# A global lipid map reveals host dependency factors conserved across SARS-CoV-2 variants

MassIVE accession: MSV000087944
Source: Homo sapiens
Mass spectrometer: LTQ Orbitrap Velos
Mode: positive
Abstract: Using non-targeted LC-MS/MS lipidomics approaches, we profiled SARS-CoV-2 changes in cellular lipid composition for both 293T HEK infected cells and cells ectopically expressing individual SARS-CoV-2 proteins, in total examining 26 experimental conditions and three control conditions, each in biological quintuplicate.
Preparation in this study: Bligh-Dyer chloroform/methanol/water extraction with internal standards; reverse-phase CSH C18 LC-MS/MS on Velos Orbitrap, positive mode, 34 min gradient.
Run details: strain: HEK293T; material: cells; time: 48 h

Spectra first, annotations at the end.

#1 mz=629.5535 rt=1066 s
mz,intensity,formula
629.5538,999,C41H73O4+ (precursor)
95.0860,600,C7H11+
109.1018,440,C8H13+
97.1017,266,C7H13+
121.1019,262,C9H13+
135.1176,228,C10H15+
265.2541,191,C18H33O+
123.1176,191,C9H15+
93.0704,156,C7H9+
339.2914,150,C21H39O3+
149.1333,123,C11H17+
107.0860,110,C8H11+
111.1175,110,C8H15+
247.2433,95,C18H31+
291.2700,81,C20H35O+
161.1334,78,C12H17+
165.1646,77,C12H21+
137.1335,71,C10H17+
163.1493,66,C12H19+
147.1176,66,C11H15+
119.0861,65,C9H11+
133.1020,61,C10H13+
273.2595,57,C20H33+
139.1125,55,C9H15O+
105.0706,51,C8H9+
91.0546,51,C7H7+
113.0966,46,C7H13O+
151.1487,42,C11H19+
#2 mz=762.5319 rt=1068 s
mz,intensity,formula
577.5220,999,C37H69O4+
184.0741,996,
621.4867,185,
703.4702,118,
95.0857,82,C7H11+
109.1015,65,C8H13+
311.2591,60,C19H35O3+
267.2694,54,C18H35O+
237.2232,46,C16H29O+
392.6671,45,
476.9971,43,
406.8952,43,
341.3098,42,
265.2531,42,
217.2688,40,
688.9340,39,
424.1874,39,
509.2335,38,
137.1331,36,
161.8860,36,
458.6754,35,
338.8589,34,
457.2012,33,
255.8040,33,
180.9591,33,
125.8978,32,
460.8760,32,
#3 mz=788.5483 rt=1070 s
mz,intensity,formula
603.5381,999,C39H71O4+
184.0744,686,
647.5073,168,C39H70NO4P+•
95.0860,139,C7H11+
109.1018,99,C8H13+
265.2542,96,C18H33O+
97.1017,70,C7H13+
121.1018,65,C9H13+
135.1177,56,C10H15+
339.2917,55,C21H39O3+
123.1177,52,C9H15+
341.3069,52,C21H41O3+
337.2754,51,C21H37O3+
350.2711,49,C21H36NO3+
263.2400,49,
399.3622,40,
352.2883,40,
93.0703,38,
267.2682,37,
111.1172,34,
107.0862,31,
149.1334,30,
133.1022,30,
247.2439,29,
137.1334,28,
443.3870,26,
385.2763,26,
119.0863,26,
#4 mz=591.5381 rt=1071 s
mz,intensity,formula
591.5378,999,C38H71O4+ (precursor)
95.0860,407,C7H11+
109.1017,284,C8H13+
97.1017,248,C7H13+
123.1175,140,C9H15+
121.1018,119,C9H13+
135.1176,119,C10H15+
265.2539,109,C18H33O+
111.1173,101,C8H15+
253.2539,78,C17H33O+
137.1332,76,C10H17+
149.1333,74,C11H17+
247.2426,47,C18H31+
279.2692,43,C19H35O+
151.1489,37,C11H19+
107.0861,34,C8H11+
239.2384,33,C16H31O+
165.1643,29,C12H21+
163.1487,28,C12H19+
93.0705,28,C7H9+
251.2386,26,C17H31O+
125.1329,26,C9H17+
133.0867,22,
179.1800,17,C13H23+
113.0970,17,C7H13O+
111.0810,15,
261.2581,15,
99.0810,15,
#5 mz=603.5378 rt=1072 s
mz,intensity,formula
603.5374,999,C39H71O4+ (precursor)
95.0859,580,C7H11+
341.3064,492,C21H41O3+
109.1016,380,C8H13+
97.1016,250,C7H13+
123.1173,212,C9H15+
121.1017,191,C9H13+
135.1175,166,C10H15+
111.1173,117,C8H15+
265.2538,113,C18H33O+
107.0860,95,C8H11+
93.0702,88,C7H9+
137.1332,87,C10H17+
97.0652,86,C6H9O+
149.1332,82,C11H17+
267.2696,77,C18H35O+
161.1332,76,C12H17+
245.2271,71,C18H29+
163.1489,66,C12H19+
133.1019,61,C10H13+
395.3177,59,C24H43O4+
247.2431,58,C18H31+
151.1488,53,C11H19+
119.0860,52,C9H11+
263.2391,48,C18H31O+
313.2751,46,C19H37O3+
147.1170,43,C11H15+
179.1804,37,C13H23+
#6 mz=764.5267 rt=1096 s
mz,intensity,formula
623.5072,999,C41H67O4+
339.2914,769,C21H39O3+
184.0745,224,C5H15NO4P+
95.0861,139,C7H11+
265.2541,132,C18H33O+
121.1019,105,C9H13+
328.2657,100,C22H34NO+
131.0864,99,C10H11+
135.1177,93,C10H15+
109.1018,93,C8H13+
119.0862,90,C9H11+
145.1021,84,C11H13+
93.0704,83,C7H9+
201.1650,81,C15H21+
91.0548,81,C7H7+
117.0706,66,C9H9+
107.0862,65,C8H11+
133.1019,61,C10H13+
97.1018,58,C7H13+
393.3020,56,C24H41O4+
159.1178,54,C12H15+
105.0704,52,C8H9+
359.2609,42,C23H35O3+
149.1335,41,C11H17+
247.2438,40,C18H31+
111.1177,33,
129.0708,30,
147.1178,29,
#7 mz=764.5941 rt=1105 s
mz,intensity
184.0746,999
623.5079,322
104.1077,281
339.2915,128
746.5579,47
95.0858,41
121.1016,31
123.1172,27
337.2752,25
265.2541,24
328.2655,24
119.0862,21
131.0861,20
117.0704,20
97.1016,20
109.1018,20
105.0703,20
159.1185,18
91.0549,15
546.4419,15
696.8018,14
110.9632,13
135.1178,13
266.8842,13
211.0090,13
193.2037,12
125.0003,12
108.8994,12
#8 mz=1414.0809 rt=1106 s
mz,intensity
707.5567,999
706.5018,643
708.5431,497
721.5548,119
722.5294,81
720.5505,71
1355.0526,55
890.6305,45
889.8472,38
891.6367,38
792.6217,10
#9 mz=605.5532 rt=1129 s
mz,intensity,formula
605.5538,999,C39H73O4+ (precursor)
95.0860,395,C7H11+
109.1018,257,C8H13+
97.1017,236,C7H13+
265.2542,202,C18H33O+
123.1175,134,C9H15+
111.1174,128,C8H15+
121.1019,125,C9H13+
135.1176,124,C10H15+
267.2699,88,C18H35O+
149.1334,69,C11H17+
247.2436,69,C18H31+
137.1333,64,C10H17+
151.1491,44,C11H19+
107.0861,40,C8H11+
165.1648,33,C12H21+
93.0704,33,C7H9+
163.1491,25,C12H19+
125.1332,24,C9H17+
249.2590,22,C18H33+
153.1282,17,C10H17O+
113.0967,15,
99.0810,13,
179.1802,11,
111.0810,11,
191.1801,11,
177.1647,11,
97.0652,9,
#10 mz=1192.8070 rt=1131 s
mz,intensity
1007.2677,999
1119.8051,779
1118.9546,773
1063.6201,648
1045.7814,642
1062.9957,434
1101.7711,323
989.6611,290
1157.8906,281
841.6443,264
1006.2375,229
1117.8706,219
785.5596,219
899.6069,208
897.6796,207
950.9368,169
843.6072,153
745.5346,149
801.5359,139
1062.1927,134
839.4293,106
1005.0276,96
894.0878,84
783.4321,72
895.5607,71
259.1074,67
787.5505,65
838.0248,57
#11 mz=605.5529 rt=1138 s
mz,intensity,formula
605.5535,999,C39H73O4+ (precursor)
95.0860,367,C7H11+
97.1017,247,C7H13+
109.1017,240,C8H13+
265.2540,203,C18H33O+
135.1176,151,C10H15+
121.1018,134,C9H13+
111.1174,129,C8H15+
123.1175,124,C9H15+
267.2698,85,C18H35O+
247.2434,80,C18H31+
149.1333,75,C11H17+
137.1332,62,C10H17+
151.1490,45,C11H19+
107.0860,43,C8H11+
165.1648,34,C12H21+
93.0703,34,C7H9+
153.1283,27,C10H17O+
163.1491,27,C12H19+
125.1332,27,C9H17+
249.2589,21,C18H33+
139.1127,17,C9H15O+
177.1650,15,C13H21+
179.1805,14,
111.0812,14,
127.1122,11,
99.0814,10,
167.1447,10,
#12 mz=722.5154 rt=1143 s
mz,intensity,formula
184.0745,999,C5H15NO4P+
185.0781,262,
359.2602,130,C23H35O3+
186.0790,121,
364.2634,50,C18H39NO4P+
266.2862,46,C18H36N+
146.9826,21,
129.0551,20,
93.0704,17,
95.0859,17,
184.0540,17,
131.0861,16,
119.0860,16,
105.0705,15,
201.1656,13,
121.1021,12,
133.1023,12,
125.0005,11,
117.0707,11,
91.0549,10,
#13 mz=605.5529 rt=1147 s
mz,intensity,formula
605.5540,999,C39H73O4+ (precursor)
95.0861,389,C7H11+
109.1018,269,C8H13+
97.1017,237,C7H13+
265.2542,179,C18H33O+
111.1174,128,C8H15+
123.1175,126,C9H15+
121.1019,124,C9H13+
135.1176,120,C10H15+
267.2699,84,C18H35O+
247.2434,71,C18H31+
149.1334,62,C11H17+
137.1333,58,C10H17+
93.0705,39,C7H9+
151.1490,39,C11H19+
107.0861,36,C8H11+
165.1648,32,C12H21+
163.1490,32,C12H19+
125.1332,25,C9H17+
249.2588,25,C18H33+
113.0966,17,C7H13O+
153.1284,16,C10H17O+
99.0809,16,C6H11O+
177.1650,14,
111.0812,12,
179.1807,11,
97.0652,11,
191.1805,10,
#14 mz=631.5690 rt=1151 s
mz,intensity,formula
631.5693,999,C41H75O4+ (precursor)
95.0860,545,C7H11+
109.1017,362,C8H13+
97.1017,202,C7H13+
123.1175,183,C9H15+
291.2698,140,C20H35O+
121.1018,136,C9H13+
135.1176,102,C10H15+
137.1332,99,C10H17+
111.1174,96,C8H15+
267.2697,86,C18H35O+
107.0861,76,C8H11+
93.0704,66,C7H9+
149.1334,55,C11H17+
151.1488,47,C11H19+
147.1175,42,C11H15+
161.1335,39,C12H17+
133.1019,38,C10H13+
165.1647,35,C12H21+
175.1492,33,C13H19+
273.2592,33,C20H33+
177.1645,30,C13H21+
191.1807,28,C14H23+
163.1490,28,C12H19+
293.2857,28,C20H37O+
99.0809,24,C6H11O+
189.1646,24,C14H21+
265.2539,24,C18H33O+
#15 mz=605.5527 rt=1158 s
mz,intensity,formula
605.5540,999,C39H73O4+ (precursor)
95.0861,537,C7H11+
109.1018,385,C8H13+
97.1017,345,C7H13+
121.1019,244,C9H13+
135.1176,237,C10H15+
265.2542,220,C18H33O+
111.1175,185,C8H15+
123.1176,185,C9H15+
341.3068,133,C21H41O3+
247.2436,126,C18H31+
267.2698,117,C18H35O+
149.1334,112,C11H17+
137.1333,84,C10H17+
107.0861,82,C8H11+
93.0704,69,C7H9+
151.1491,63,C11H19+
165.1647,46,C12H21+
163.1490,42,C12H19+
125.1332,36,C9H17+
153.1282,36,C10H17O+
97.0654,33,C6H9O+
249.2589,30,C18H33+
111.0812,22,C7H11O+
177.1646,22,C13H21+
395.3178,18,
99.0810,17,
139.1129,15,
#16 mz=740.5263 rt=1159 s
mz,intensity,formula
184.0745,999,C5H15NO4P+
599.5037,527,
313.2757,342,C19H37O3+
164.0094,328,
120.9669,228,
577.5135,182,
576.5101,130,
598.4927,124,
203.1808,61,C15H23+
95.0861,60,C7H11+
330.2812,46,C22H36NO+
109.1017,45,C8H13+
119.0865,41,C9H11+
239.2389,39,
91.0548,38,
697.4735,36,
165.0133,33,
133.1024,31,
93.0705,29,
367.2853,28,
696.4656,26,
105.0704,26,
107.0859,24,
97.1017,24,
121.1017,24,
123.1176,23,
131.0868,22,
597.4880,22,
#17 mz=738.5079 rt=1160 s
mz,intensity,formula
164.0093,999,C2H8NNaO4P+
597.4890,928,
575.5069,619,C37H67O4+
695.4664,407,C37H69NaO8P+ (loss of C2H5N)
120.9668,326,
738.5091,204,C39H74NNaO8P+ (precursor)
184.0744,190,
413.2087,51,C19H35NaO6P+
145.9987,49,C2H6NNaO3P+
441.2404,42,C21H39NaO6P+
615.4993,30,
265.2542,17,
237.2231,16,
679.4698,16,
431.2192,13,
459.2490,10,
164.0339,10,
#18 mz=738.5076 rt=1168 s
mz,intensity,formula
164.0093,999,C2H8NNaO4P+
597.4889,923,
575.5069,640,C37H67O4+
695.4661,422,C37H69NaO8P+ (loss of C2H5N)
120.9668,347,
184.0744,228,
738.5090,178,C39H74NNaO8P+ (precursor)
679.4708,97,C37H69NaO7P+ (loss of C2H5NO)
413.2084,45,C19H35NaO6P+
441.2401,42,C21H39NaO6P+
145.9987,42,C2H6NNaO3P+
615.4987,35,
146.9828,24,
555.4766,21,
533.4996,19,
237.2227,18,
265.2540,17,
459.2515,15,
164.0298,14,
431.2217,11,
#19 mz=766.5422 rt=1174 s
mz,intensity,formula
625.5225,999,C41H69O4+
339.2911,716,C21H39O3+
184.0744,441,C5H15NO4P+
203.1805,134,C15H23+
95.0860,131,C7H11+
265.2539,114,C18H33O+
119.0862,91,C9H11+
330.2809,86,C22H36NO+
121.1018,83,C9H13+
91.0547,75,C7H7+
109.1018,70,C8H13+
135.1176,67,C10H15+
93.0704,59,C7H9+
133.1018,57,C10H13+
105.0705,55,C8H9+
393.3016,50,C24H41O4+
97.1017,45,C7H13+
107.0861,45,C8H11+
361.2750,40,C23H37O3+
247.2429,40,
149.1333,38,
269.2279,37,
123.1174,33,
131.0862,32,
147.1176,31,
308.2971,30,
117.0703,26,
111.1173,26,
#20 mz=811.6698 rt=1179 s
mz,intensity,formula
184.0742,999,C5H15NO4P+
185.0779,202,
186.0788,114,
125.0000,21,
207.9987,15,
184.0977,15,
104.1074,12,
#21 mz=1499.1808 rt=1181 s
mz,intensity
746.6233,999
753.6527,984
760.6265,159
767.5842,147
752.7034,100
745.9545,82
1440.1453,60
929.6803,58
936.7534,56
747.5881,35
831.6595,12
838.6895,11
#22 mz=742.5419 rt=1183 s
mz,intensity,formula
601.5226,999,C39H69O4+
184.0744,714,C5H15NO4P+
95.0861,112,C7H11+
109.1018,86,C8H13+
265.2543,85,C18H33O+
263.2385,65,C18H31O+
97.1017,47,C7H13+
135.1176,46,C10H15+
123.1176,45,C9H15+
121.1019,44,C9H13+
306.2810,42,C20H36NO+
337.2755,32,
339.2915,31,
149.1333,29,
247.2435,25,
163.1492,24,
137.1332,23,
111.1173,22,
93.0704,22,
308.2968,21,
107.0863,20,
175.1492,17,
245.2278,15,
151.1494,14,
125.0004,13,
146.9827,13,
161.1339,12,
165.1647,11,

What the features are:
1 (629.5535): Best ion formula, uncertain: C41H73O4+.
2 (762.5319): PS 34:1, C40H76NO10P, [M+H]+; phosphatidylserine by its class-specific fragments. Only the total of carbons and double bonds is known.
3 (788.5483): Level 3: PS 36:2 | C42H78NO10P | [M+H]+. Only the total of carbons and double bonds is known.
4 (591.5381): Composition C38H71O4+; not identified further. Likely class: Glycerolipids.
5 (603.5378): Composition C39H71O4+; not identified further. Likely class: Glycerolipids.
6 (764.5267): Composition C43H75NO8P+; not identified further. Likely class: Glycerophospholipids.
7 (764.5941): No annotation.
8 (1414.0809): No confident match or formula.
9 (605.5532): C39H73O4+; most likely C39H74O5 as [M+H-H2O]+. No structure assigned. Likely class: Glycerolipids.
10 (1192.8070): Unknown.
11 (605.5529): C39H73O4+; most likely C39H74O5 as [M+H-H2O]+. No structure assigned. Likely class: Glycerolipids.
12 (722.5154): Composition C41H73NO7P+; not identified further. Likely class: Glycerophospholipids.
13 (605.5529): C39H73O4+; most likely C39H74O5 as [M+H-H2O]+. No structure assigned. Likely class: Glycerolipids.
14 (631.5690): Best ion formula, uncertain: C41H75O4+.
15 (605.5527): C39H73O4+; most likely C39H74O5 as [M+H-H2O]+. No structure assigned. Likely class: Glycerolipids.
16 (740.5263): Composition C41H75NO8P+; not identified further. Likely class: Glycerophospholipids.
17 (738.5079): Composition C39H74NNaO8P+; not identified further. Likely class: Glycerophospholipids.
18 (738.5076): Composition C39H74NNaO8P+; not identified further. Likely class: Glycerophospholipids.
19 (766.5422): Composition C43H77NO8P+; not identified further. Likely class: Glycerophospholipids.
20 (811.6698): [M+H]+ of SM 42:3;O2, C47H91N2O6P (rule-based lipid annotation). Sum composition; the individual chains are not resolved.
21 (1499.1808): No annotation.
22 (742.5419): Composition C41H77NO8P+; not identified further. Likely class: Glycerophospholipids.
